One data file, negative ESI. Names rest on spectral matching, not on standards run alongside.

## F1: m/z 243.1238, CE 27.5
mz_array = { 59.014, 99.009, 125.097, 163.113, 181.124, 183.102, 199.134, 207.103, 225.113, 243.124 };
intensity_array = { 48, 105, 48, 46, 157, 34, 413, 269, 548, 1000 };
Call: Fragments: 225.113 C12H17O4-, 207.103 C12H15O3-, 199.134 C11H19O3-. [M-H]- of 4-Oxododecanedioic acid (C12H20O5); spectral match. O=C(O)CCCCCCCC(=O)CCC(=O)O Lipid shorthand: FA 12:2;O3. (Keto acids and derivatives).

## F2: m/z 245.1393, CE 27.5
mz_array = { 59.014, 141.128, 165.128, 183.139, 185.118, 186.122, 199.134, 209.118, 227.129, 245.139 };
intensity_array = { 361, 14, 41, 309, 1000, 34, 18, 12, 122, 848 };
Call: Fragment formulas: 227.129 C12H19O4-, 185.118 C10H17O3-, 183.139 C11H19O2-, 165.128 C11H17O-, 59.014 C2H3O2-. Composition C12H21O5-; not identified further.

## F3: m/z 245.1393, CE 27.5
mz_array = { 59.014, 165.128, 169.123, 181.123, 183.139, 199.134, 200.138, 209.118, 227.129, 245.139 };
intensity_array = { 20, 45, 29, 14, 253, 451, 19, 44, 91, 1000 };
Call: Fragment formulas: 227.129 C12H19O4-, 199.134 C11H19O3-, 183.139 C11H19O2-. Composition C12H21O5-; not identified further.

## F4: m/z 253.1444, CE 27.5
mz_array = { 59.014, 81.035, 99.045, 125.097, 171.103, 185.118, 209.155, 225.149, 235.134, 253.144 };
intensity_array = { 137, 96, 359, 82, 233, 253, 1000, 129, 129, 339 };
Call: Fragments: 209.155 C13H21O2-, 185.118 C10H17O3-, 99.045 C5H7O2-. Composition C14H21O4-; not identified further.

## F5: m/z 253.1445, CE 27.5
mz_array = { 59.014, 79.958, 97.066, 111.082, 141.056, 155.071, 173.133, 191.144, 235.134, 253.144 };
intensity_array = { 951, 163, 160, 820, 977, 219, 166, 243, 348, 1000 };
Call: Main product ions: 235.134 C14H19O3-, 141.056 C7H9O3-, 111.082 C7H11O-, 59.014 C2H3O2-. Composition C14H21O4-; not identified further.

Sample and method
Study organism: Rostellularia procumbens
Instrument: Q Exactive
Dataset: Reference metabolome of Rostellularia procumbens, several tissues, redundant spectra removed
